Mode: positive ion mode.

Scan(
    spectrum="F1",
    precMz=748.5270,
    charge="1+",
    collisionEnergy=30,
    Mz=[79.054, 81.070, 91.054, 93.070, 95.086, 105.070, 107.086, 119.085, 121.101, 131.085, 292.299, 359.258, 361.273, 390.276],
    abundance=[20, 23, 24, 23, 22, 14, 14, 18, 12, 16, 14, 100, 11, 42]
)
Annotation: [M+H]+ of PE O-38:7, C43H74NO7P. Observed at 4.9 min.
Annotated peaks: m/z 390.276 C20H41NO4P+; m/z 361.273 C23H37O3+; m/z 359.258 C23H35O3+; m/z 292.299 C20H38N+; m/z 131.085 C10H11+; m/z 121.101 C9H13+; m/z 119.085 C9H11+; m/z 107.086 C8H11+; m/z 105.070 C8H9+; m/z 95.086 C7H11+; m/z 93.070 C7H9+; m/z 91.054 C7H7+; m/z 81.070 C6H9+; m/z 79.054 C6H7+

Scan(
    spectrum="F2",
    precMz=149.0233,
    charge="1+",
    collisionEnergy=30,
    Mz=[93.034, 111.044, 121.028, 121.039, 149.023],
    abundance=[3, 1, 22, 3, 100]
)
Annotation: Composition C8H5O3+; not identified further. Observed at 4.9 min.
Annotated peaks: m/z 149.023 C8H5O3+ precursor; m/z 121.028 C7H5O2+ loss of CO; m/z 93.034 C6H5O+ loss of C2O2

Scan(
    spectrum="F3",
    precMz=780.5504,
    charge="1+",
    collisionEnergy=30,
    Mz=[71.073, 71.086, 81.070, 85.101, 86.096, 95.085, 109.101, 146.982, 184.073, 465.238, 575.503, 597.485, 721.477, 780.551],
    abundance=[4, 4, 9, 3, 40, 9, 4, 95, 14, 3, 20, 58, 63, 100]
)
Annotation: Likely formula C42H80NO8P ([M+Na]+, ion C42H80NNaO8P+). Class: Glycerophospholipids. Observed at 4.9 min.
Annotated peaks: m/z 780.551 C42H80NNaO8P+ precursor; m/z 721.477 C39H71NaO8P+ loss of C3H9N; m/z 575.503 C37H67O4+; m/z 146.982 C2H5NaO4P+; m/z 109.101 C8H13+; m/z 95.085 C7H11+; m/z 86.096 C5H12N+; m/z 81.070 C6H9+

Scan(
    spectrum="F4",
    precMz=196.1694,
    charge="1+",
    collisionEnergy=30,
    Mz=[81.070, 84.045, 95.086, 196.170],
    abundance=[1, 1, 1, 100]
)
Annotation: Composition C12H22NO+; not identified further. Observed at 4.9 min.
Annotated peaks: m/z 196.170 C12H22NO+ precursor; m/z 95.086 C7H11+ loss of C5H11NO; m/z 84.045 C4H6NO+ loss of C8H16; m/z 81.070 C6H9+ loss of C6H13NO

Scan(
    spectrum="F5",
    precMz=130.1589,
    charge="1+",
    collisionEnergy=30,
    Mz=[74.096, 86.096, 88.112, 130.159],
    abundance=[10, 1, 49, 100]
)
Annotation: Composition C8H20N+; not identified further. Class: Organonitrogen compounds. Observed at 4.9 min.
Annotated peaks: m/z 130.159 C8H20N+ precursor; m/z 88.112 C5H14N+ loss of C3H6; m/z 74.096 C4H12N+ loss of C4H8

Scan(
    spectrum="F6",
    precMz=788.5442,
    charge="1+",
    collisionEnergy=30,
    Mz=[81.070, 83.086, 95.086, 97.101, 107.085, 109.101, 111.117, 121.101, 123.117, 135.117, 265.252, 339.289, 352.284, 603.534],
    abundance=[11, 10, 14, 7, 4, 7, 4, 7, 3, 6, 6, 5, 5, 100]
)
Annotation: Composition C42H79NO10P+; not identified further. Class: Glycerophospholipids. Observed at 4.9 min.
Annotated peaks: m/z 603.534 C39H71O4+ loss of C3H8NO6P; m/z 352.284 C21H38NO3+; m/z 339.289 C21H39O3+; m/z 265.252 C18H33O+; m/z 135.117 C10H15+; m/z 121.101 C9H13+; m/z 109.101 C8H13+; m/z 97.101 C7H13+; m/z 95.086 C7H11+; m/z 83.086 C6H11+; m/z 81.070 C6H9+

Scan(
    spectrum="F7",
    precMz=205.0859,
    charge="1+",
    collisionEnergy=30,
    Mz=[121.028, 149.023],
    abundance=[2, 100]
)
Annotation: Composition C12H13O3+; not identified further. Observed at 4.9 min.
Annotated peaks: m/z 149.023 C8H5O3+ loss of C4H8

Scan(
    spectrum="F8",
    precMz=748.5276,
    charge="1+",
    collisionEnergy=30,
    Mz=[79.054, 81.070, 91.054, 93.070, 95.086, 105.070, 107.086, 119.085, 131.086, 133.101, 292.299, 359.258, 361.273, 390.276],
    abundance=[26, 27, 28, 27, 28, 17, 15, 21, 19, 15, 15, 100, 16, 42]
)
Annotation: [M+H]+ of PE O-38:7, C43H74NO7P. Observed at 4.9 min.
Annotated peaks: m/z 390.276 C20H41NO4P+; m/z 361.273 C23H37O3+; m/z 359.258 C23H35O3+; m/z 292.299 C20H38N+; m/z 133.101 C10H13+; m/z 131.086 C10H11+; m/z 119.085 C9H11+; m/z 107.086 C8H11+; m/z 105.070 C8H9+; m/z 95.086 C7H11+; m/z 93.070 C7H9+; m/z 91.054 C7H7+; m/z 81.070 C6H9+; m/z 79.054 C6H7+

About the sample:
Source: Homo sapiens
MS platform: Thermo Q Exactive HF hybrid Orbitrap
Method: reversed phase C18, positive mode
Genotype: HADHA mutant
Time: 6 days
Material: iPSC-derived cardiomyocytes
Treatment: fatty acid supplementation
Mass range: lowmz
Study: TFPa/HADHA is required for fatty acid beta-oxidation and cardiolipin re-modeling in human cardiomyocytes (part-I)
